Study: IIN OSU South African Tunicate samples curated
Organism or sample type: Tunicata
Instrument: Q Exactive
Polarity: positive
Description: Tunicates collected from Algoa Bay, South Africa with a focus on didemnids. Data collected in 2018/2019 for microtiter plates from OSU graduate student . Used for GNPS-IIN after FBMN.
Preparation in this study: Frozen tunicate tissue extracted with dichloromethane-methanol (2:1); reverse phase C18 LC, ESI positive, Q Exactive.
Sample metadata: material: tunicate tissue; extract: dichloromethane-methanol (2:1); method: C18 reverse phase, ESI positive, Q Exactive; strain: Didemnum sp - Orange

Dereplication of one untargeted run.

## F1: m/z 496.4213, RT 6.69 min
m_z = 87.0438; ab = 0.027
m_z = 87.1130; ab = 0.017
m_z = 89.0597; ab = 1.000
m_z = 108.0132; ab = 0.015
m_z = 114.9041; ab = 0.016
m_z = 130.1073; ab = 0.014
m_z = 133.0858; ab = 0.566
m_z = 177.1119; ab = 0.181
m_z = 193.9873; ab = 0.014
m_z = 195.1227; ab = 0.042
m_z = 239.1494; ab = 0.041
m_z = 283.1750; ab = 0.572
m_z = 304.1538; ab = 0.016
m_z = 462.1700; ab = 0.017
Likely formula C26H54O7 ([M+NH4]+, ion C26H58NO7+). Class: Organooxygen compounds. Confidence 0.92.
Candidates for C26H54O7 [M+NH4]+, with the chance of each: 3,6,9,12,15,18-Hexaoxadotriacontan-1-ol, CCCCCCCCCCCCCCOCCOCCOCCOCCOCCOCCO (30%); CCCCCCCCCCCCC(C)OCCOCCOCCOCCOCCOCCO (in silico) (7%); none of these (63%)
Peak assignments: 195.1227: C8H19O5+; 239.1494: C10H23O6+; 283.1750: C12H27O7+

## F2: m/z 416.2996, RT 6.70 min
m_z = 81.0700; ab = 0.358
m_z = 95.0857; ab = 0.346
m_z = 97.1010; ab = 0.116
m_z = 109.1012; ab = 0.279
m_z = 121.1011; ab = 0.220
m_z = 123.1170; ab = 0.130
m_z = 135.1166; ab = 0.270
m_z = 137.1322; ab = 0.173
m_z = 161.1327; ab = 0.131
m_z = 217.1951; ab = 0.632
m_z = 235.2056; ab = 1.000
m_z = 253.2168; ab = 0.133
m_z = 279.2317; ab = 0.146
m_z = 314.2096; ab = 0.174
Likely formula C22H38O6 ([M+NH4]+, ion C22H42NO6+). Confidence 0.98.
Peak assignments: 81.0700: C6H9+; 95.0857: C7H11+; 97.1010: C7H13+; 109.1012: C8H13+; 121.1011: C9H13+; 123.1170: C9H15+; 135.1166: C10H15+; 137.1322: C10H17+; 161.1327: C12H17+; 217.1951: C16H25+ loss of C6H17NO6; 235.2056: C16H27O+ loss of C6H15NO5; 253.2168: C16H29O2+ loss of C6H13NO4; 279.2317: C18H31O2+ loss of C4H11NO4; 314.2096: C20H28NO2+ loss of C2H14O4

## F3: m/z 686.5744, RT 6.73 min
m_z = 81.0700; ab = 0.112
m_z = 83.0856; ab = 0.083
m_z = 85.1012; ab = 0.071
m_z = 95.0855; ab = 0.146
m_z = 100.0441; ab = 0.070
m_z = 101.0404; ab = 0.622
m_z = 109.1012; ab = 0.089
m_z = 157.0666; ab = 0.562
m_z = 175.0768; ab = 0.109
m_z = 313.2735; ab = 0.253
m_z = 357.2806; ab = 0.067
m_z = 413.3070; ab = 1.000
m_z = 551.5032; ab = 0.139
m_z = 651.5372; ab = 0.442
Level 3: DG 16:0_24:6 | C43H72O5 | [M+NH4]+.
Peak assignments: 81.0700: C6H9+; 83.0856: C6H11+; 85.1012: C6H13+; 95.0855: C7H11+; 109.1012: C8H13+; 313.2735: C19H37O3+; 357.2806: C24H37O2+; 413.3070: C27H41O3+; 551.5032: C35H67O4+ loss of C8H9NO; 651.5372: C43H71O4+ loss of H2O + NH3

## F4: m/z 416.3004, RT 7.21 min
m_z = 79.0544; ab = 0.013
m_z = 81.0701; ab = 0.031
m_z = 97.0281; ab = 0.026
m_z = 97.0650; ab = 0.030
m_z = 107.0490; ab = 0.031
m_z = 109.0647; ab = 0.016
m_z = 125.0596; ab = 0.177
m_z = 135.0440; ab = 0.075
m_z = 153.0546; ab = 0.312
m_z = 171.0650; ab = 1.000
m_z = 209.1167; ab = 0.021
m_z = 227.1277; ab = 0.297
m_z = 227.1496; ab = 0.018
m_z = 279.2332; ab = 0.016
Ion formula C22H42NO6+; adduct and structure open. Class: Carboxylic acids and derivatives. Confidence 0.94.
Peak assignments: 125.0596: C7H9O2+; 135.0440: C8H7O2+; 153.0546: C8H9O3+; 171.0650: C8H11O4+; 227.1277: C12H19O4+ loss of C10H23NO2

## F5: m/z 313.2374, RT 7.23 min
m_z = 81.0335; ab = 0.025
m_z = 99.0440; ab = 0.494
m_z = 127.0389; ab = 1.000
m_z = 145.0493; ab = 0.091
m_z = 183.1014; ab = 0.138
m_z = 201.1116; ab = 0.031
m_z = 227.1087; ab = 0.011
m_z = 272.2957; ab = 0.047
Likely formula C18H32O4 ([M+H]+, ion C18H33O4+). Class: Fatty Acyls. Confidence 0.94.
Peak assignments: 99.0440: C5H7O2+; 127.0389: C6H7O3+ loss of C12H26O; 145.0493: C6H9O4+ loss of C12H24; 183.1014: C10H15O3+ loss of C8H18O

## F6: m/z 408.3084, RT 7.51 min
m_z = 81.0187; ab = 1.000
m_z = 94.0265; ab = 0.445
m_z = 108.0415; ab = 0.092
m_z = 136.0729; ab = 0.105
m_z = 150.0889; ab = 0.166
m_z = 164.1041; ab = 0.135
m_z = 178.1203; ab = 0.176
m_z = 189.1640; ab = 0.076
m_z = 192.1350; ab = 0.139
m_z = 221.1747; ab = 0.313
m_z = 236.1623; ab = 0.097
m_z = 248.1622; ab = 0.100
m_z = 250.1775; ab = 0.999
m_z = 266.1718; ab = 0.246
Unassigned.

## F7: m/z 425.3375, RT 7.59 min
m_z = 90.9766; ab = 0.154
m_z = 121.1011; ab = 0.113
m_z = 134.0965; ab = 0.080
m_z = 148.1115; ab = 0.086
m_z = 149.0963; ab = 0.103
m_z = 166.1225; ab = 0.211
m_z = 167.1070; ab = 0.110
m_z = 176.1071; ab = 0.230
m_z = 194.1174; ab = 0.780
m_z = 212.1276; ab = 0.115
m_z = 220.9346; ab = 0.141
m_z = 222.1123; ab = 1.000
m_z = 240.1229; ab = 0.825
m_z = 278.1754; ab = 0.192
Likely formula C24H41NO4 ([M+NH4]+, ion C24H45N2O4+). Confidence 0.91.
Peak assignments: 121.1011: C9H13+; 134.0965: C9H12N+; 148.1115: C10H14N+; 149.0963: C10H13O+; 166.1225: C10H16NO+; 167.1070: C10H15O2+; 176.1071: C11H14NO+; 194.1174: C11H16NO2+; 212.1276: C11H18NO3+; 222.1123: C12H16NO3+; 240.1229: C12H18NO4+ loss of C12H27N

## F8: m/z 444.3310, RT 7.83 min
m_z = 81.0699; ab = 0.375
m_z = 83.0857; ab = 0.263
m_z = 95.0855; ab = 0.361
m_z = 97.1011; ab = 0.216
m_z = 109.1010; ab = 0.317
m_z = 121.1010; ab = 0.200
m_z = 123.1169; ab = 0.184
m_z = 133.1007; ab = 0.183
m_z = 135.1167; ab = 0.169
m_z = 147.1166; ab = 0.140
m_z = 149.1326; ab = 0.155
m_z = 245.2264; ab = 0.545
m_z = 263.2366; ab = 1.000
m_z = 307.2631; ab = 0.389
Likely formula C24H42O6 ([M+NH4]+, ion C24H46NO6+). Class: Fatty Acyls. Confidence 0.98.
Peak assignments: 81.0699: C6H9+; 83.0857: C6H11+; 95.0855: C7H11+; 97.1011: C7H13+; 109.1010: C8H13+; 121.1010: C9H13+; 123.1169: C9H15+; 133.1007: C10H13+; 135.1167: C10H15+; 147.1166: C11H15+; 149.1326: C11H17+; 263.2366: C18H31O+ loss of C6H15NO5; 307.2631: C20H35O2+ loss of C4H11NO4

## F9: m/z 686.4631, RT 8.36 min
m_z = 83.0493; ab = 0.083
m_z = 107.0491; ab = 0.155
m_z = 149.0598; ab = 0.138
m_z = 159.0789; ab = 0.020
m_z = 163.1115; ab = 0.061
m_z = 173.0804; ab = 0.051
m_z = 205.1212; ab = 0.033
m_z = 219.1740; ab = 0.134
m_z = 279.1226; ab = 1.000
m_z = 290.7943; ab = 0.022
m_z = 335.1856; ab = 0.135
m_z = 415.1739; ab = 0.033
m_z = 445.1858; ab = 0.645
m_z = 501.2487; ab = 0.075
Likely formula C40H60O8 ([M+NH4]+, ion C40H64NO8+). Class: Benzene and substituted derivatives. Confidence 0.96.
Candidates for C40H60O8 [M+NH4]+, with the chance of each: CC(C)(C)c1cc(CCC(=O)OCC2(COC(=O)CCc3cc(C(C)(C)C)c(O)c(C(C)(C)C)c3)COCOC2)cc(C(C)(C)C)c1O (in silico) (19%); CC(COC=O)(COC(=O)CCc1cc(C(C)(C)C)c(O)c(C(C)(C)C)c1)COC(=O)CCc1cc(C(C)(C)C)c(O)c(C(C)(C)C)c1 (5%); none of these (76%)
Peak assignments: 83.0493: C5H7O+; 107.0491: C7H7O+; 149.0598: C9H9O2+; 163.1115: C11H15O+; 173.0804: C8H13O4+; 219.1740: C15H23O+; 279.1226: C15H19O5+; 335.1856: C19H27O5+; 445.1858: C24H29O8+; 501.2487: C28H37O8+ loss of C12H27N

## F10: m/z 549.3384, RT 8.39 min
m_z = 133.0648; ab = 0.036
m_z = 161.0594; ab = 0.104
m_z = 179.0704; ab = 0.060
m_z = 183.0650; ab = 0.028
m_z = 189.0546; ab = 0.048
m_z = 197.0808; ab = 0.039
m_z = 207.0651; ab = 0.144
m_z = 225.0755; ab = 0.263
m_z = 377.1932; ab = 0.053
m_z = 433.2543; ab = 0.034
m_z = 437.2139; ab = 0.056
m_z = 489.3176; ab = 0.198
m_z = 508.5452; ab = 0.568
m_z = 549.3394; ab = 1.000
Not annotated.

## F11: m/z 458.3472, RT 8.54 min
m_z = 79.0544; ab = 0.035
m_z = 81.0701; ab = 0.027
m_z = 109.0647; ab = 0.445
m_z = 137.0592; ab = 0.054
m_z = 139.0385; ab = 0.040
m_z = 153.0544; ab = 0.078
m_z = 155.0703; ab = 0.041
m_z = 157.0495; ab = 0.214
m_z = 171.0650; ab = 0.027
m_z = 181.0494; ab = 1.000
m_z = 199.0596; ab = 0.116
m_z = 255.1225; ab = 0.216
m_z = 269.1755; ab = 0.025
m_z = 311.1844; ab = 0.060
Ion formula C25H48NO6+; adduct and structure open. Confidence 0.94.
Peak assignments: 109.0647: C7H9O+; 137.0592: C8H9O2+; 153.0544: C8H9O3+; 155.0703: C8H11O3+; 157.0495: C7H9O4+; 181.0494: C9H9O4+; 199.0596: C9H11O5+

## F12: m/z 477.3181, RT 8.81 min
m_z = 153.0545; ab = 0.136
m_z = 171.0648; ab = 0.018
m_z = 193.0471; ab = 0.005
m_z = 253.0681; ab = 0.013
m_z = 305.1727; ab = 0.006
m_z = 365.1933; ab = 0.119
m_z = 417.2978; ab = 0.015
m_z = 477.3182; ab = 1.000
Likely formula C26H46O6 ([M+Na]+, ion C26H46NaO6+). Confidence 0.90.
Peak assignments: 153.0545: C8H9O3+; 171.0648: C8H11O4+; 253.0681: C10H14NaO6+; 305.1727: C16H26NaO4+ loss of C10H20O2; 365.1933: C18H30NaO6+ loss of C8H16; 417.2978: C24H42NaO4+ loss of C2H4O2; 477.3182: precursor

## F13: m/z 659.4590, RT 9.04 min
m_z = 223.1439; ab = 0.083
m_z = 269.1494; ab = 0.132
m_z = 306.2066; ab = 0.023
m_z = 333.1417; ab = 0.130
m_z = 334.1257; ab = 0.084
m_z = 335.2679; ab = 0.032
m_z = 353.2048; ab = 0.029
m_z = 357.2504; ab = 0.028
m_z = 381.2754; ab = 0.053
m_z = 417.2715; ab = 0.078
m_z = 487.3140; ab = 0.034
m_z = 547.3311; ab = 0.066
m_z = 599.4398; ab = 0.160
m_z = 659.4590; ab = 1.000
No annotation.

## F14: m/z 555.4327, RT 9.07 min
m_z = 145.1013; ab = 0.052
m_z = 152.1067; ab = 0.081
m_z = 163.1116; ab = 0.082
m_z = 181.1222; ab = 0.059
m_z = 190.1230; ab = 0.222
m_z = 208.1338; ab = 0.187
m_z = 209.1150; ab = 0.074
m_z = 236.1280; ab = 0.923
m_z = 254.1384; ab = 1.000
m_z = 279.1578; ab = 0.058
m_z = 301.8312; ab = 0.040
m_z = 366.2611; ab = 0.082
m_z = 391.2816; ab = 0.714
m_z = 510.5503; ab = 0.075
No confident match or formula.

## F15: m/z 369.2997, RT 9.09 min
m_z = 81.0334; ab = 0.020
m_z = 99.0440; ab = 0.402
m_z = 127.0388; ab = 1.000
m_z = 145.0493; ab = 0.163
Likely formula C22H40O4 ([M+H]+, ion C22H41O4+). Class: Fatty Acyls. Confidence 0.97.
Peak assignments: 99.0440: C5H7O2+; 127.0388: C6H7O3+; 145.0493: C6H9O4+

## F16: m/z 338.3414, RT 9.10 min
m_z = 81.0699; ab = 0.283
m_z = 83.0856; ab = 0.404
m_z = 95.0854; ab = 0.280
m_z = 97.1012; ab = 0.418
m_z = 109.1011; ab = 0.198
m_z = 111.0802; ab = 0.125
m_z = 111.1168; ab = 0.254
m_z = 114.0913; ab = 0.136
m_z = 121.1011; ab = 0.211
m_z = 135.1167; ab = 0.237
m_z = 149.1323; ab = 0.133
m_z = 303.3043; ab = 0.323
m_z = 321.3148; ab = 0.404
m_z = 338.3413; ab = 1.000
Ion formula C22H44NO+; adduct and structure open. Class: Fatty Acyls. Confidence 1.00.
Peak assignments: 81.0699: C6H9+; 83.0856: C6H11+; 95.0854: C7H11+; 97.1012: C7H13+; 109.1011: C8H13+; 111.0802: C7H11O+; 111.1168: C8H15+; 114.0913: C6H12NO+; 121.1011: C9H13+; 135.1167: C10H15+; 149.1323: C11H17+ loss of C11H27NO; 303.3043: C22H39+ loss of H2O + NH3; 321.3148: C22H41O+ loss of NH3; 338.3413: precursor

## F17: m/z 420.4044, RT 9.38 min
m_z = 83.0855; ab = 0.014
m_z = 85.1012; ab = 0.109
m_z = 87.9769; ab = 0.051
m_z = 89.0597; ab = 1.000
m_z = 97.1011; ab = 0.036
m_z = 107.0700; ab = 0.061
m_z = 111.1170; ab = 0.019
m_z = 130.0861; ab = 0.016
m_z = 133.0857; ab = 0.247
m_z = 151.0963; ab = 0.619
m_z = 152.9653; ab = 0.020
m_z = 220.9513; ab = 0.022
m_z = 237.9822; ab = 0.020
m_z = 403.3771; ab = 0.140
Likely formula C24H50O4 ([M+NH4]+, ion C24H54NO4+). Class: Organooxygen compounds. Confidence 0.98.
Candidates for C24H50O4 [M+NH4]+, with the chance of each: 2-[2-(2-octadecoxyethoxy)ethoxy]ethanol, CCCCCCCCCCCCCCCCCCOCCOCCOCCO (61%); CC(C)CCCCCCCCCCCCCCCOCCOCCOCCO (in silico) (3%); none of these (36%)
Peak assignments: 85.1012: C6H13+; 107.0700: C4H11O3+; 151.0963: C6H15O4+; 403.3771: C24H51O4+ loss of NH3

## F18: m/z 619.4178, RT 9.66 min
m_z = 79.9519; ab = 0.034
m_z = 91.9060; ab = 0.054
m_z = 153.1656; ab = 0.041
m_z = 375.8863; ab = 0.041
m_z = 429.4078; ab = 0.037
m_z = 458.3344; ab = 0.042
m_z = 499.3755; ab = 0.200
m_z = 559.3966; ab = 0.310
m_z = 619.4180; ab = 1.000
Ion formula C34H60NaO8+; adduct and structure open. Confidence 0.94.
Peak assignments: 458.3344: C27H47NaO4+•; 559.3966: C32H56NaO6+ loss of C2H4O2; 619.4180: precursor

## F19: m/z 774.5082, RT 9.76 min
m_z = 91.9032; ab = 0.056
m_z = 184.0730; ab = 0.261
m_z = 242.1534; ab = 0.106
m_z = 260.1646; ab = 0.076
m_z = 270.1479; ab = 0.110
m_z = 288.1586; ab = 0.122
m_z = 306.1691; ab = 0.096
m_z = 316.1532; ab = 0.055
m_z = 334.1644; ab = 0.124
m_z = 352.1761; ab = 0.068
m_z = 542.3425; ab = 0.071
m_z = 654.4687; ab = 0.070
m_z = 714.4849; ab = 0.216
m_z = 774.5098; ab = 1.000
PC 36:8, C44H72NO8P, [M+H]+; phosphatidylcholine by its class-specific fragments.
Peak assignments: 184.0730: C5H15NO4P+; 242.1534: C16H20NO+; 260.1646: C16H22NO2+; 306.1691: C17H24NO4+; 542.3425: C32H49NO4P+; 714.4849: C42H69NO6P+ loss of C2H4O2; 774.5098: precursor

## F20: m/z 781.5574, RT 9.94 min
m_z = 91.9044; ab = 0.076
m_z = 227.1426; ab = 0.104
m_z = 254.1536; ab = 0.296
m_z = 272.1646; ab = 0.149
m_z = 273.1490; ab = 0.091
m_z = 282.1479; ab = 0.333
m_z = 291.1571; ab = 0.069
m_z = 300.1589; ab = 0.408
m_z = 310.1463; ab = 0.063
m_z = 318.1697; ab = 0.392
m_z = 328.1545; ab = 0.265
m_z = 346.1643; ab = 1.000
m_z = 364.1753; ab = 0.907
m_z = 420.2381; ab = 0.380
No confident match or formula.

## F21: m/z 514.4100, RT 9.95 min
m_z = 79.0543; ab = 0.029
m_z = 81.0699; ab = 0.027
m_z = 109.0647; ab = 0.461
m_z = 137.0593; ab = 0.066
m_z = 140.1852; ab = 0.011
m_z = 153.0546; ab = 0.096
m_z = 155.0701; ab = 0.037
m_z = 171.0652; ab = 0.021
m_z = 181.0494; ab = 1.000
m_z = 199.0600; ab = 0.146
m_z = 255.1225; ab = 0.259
Unassigned.

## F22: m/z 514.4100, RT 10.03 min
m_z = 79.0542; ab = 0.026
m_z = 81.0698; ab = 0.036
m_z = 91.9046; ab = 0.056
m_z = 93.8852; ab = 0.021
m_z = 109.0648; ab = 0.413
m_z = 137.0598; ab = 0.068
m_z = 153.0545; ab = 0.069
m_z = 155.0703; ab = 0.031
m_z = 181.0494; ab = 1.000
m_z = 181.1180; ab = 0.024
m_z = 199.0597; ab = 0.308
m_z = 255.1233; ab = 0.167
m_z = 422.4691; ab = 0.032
Unknown.

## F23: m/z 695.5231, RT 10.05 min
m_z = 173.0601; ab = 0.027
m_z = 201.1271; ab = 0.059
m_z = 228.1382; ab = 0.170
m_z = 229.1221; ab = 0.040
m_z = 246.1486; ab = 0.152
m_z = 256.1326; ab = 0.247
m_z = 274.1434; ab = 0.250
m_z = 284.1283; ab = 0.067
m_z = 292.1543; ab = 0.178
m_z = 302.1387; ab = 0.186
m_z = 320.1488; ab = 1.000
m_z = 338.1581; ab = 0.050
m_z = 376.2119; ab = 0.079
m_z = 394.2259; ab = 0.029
No annotation.

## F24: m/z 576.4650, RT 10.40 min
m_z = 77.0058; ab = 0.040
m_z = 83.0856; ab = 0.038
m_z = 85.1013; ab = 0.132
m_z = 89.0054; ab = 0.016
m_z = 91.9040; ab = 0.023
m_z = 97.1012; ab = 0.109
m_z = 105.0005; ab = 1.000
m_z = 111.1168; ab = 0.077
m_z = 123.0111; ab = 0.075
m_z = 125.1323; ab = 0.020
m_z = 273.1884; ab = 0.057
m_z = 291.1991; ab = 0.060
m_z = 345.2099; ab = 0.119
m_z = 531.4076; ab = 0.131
Likely formula C32H62O5S ([M+NH4]+, ion C32H66NO5S+). Class: Carboxylic acids and derivatives. Confidence 0.95.
Peak assignments: 77.0058: C2H5OS+; 85.1013: C6H13+; 97.1012: C7H13+; 105.0005: C3H5O2S+; 111.1168: C8H15+; 123.0111: C3H7O3S+; 273.1884: C15H29O2S+; 291.1991: C15H31O3S+; 531.4076: C30H59O5S+ loss of C2H7N

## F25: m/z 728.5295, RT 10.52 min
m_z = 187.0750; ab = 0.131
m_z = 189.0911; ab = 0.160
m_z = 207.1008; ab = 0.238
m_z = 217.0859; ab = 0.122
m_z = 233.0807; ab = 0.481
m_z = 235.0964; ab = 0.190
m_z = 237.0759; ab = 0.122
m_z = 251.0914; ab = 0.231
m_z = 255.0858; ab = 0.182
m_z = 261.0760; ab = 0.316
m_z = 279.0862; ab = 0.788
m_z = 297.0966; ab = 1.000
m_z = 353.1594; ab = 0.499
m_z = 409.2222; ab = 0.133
Unknown.

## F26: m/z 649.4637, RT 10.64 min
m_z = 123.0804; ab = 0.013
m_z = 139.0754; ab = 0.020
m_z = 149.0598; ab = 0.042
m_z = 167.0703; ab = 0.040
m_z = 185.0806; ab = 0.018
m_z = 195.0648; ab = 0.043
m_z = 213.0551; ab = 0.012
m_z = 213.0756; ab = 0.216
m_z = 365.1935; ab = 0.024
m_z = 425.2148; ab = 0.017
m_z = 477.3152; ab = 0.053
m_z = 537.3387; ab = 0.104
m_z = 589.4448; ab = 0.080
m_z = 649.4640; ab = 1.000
Likely formula C36H66O8 ([M+Na]+, ion C36H66NaO8+). Class: Carboxylic acids and derivatives. Confidence 0.93.
Peak assignments: 123.0804: C8H11O+; 139.0754: C8H11O2+; 149.0598: C9H9O2+; 167.0703: C9H11O3+; 185.0806: C9H13O4+; 195.0648: C10H11O4+; 213.0551: C13H9O3+; 213.0756: C10H13O5+; 365.1935: C18H30NaO6+; 425.2148: C20H34NaO8+; 537.3387: C28H50NaO8+ loss of C8H16; 589.4448: C34H62NaO6+ loss of C2H4O2; 649.4640: precursor

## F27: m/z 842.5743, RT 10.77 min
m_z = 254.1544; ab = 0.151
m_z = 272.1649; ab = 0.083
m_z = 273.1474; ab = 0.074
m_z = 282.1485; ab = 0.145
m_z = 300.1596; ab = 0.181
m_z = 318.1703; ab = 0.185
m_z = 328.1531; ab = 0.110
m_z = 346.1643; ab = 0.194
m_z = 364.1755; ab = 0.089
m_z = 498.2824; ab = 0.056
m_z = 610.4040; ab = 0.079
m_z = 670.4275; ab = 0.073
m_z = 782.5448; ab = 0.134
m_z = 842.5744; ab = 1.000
No annotation.

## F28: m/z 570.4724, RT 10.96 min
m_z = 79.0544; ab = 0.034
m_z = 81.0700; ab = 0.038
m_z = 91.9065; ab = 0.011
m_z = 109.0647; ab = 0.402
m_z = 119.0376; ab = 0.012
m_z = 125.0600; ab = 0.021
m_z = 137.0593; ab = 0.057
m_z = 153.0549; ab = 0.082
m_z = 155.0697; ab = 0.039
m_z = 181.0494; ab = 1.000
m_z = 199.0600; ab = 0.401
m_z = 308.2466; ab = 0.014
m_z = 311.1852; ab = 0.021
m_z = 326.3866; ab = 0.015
Likely formula C33H60O6 ([M+NH4]+, ion C33H64NO6+). Confidence 0.92.
Candidates for C33H60O6 [M+NH4]+, with the chance of each: tris(2-ethylhexyl) cyclohexane-1,2,4-tricarboxylate, CCCCC(CC)COC(=O)C1CCC(C(=O)OCC(CC)CCCC)C(C(=O)OCC(CC)CCCC)C1 (19%); tris(2-ethylhexyl) cyclohexane-1,2,3-tricarboxylate, CCCCC(CC)COC(=O)C1CCCC(C(=O)OCC(CC)CCCC)C1C(=O)OCC(CC)CCCC (5%); tris(2-ethylhexyl) cyclohexane-1,3,5-tricarboxylate, CCCCC(CC)COC(=O)C1CC(C(=O)OCC(CC)CCCC)CC(C(=O)OCC(CC)CCCC)C1 (5%); tris(6-methylheptyl) cyclohexane-1,2,4-tricarboxylate, CC(C)CCCCCOC(=O)C1CCC(C(=O)OCCCCCC(C)C)C(C(=O)OCCCCCC(C)C)C1 (4%); trioctyl cyclohexane-1,2,4-tricarboxylate, CCCCCCCCOC(=O)C1CCC(C(=O)OCCCCCCCC)C(C(=O)OCCCCCCCC)C1 (4%); none of these (63%)
Peak assignments: 109.0647: C7H9O+; 137.0593: C8H9O2+; 153.0549: C8H9O3+; 181.0494: C9H9O4+; 199.0600: C9H11O5+

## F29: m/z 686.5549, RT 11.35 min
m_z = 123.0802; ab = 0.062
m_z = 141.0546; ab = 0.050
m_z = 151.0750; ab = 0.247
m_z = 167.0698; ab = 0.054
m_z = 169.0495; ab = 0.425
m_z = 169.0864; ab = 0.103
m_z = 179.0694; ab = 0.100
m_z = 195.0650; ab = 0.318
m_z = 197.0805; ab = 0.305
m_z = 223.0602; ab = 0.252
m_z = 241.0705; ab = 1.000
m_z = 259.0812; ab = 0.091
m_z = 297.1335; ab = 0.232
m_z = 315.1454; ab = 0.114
No annotation.

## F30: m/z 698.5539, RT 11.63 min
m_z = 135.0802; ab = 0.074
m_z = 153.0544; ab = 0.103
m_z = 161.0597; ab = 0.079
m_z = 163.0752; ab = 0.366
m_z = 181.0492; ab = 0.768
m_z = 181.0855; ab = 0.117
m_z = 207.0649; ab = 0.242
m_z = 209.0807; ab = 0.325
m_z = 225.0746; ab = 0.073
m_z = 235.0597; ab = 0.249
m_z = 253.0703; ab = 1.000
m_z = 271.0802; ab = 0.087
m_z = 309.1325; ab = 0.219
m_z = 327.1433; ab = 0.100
No annotation.
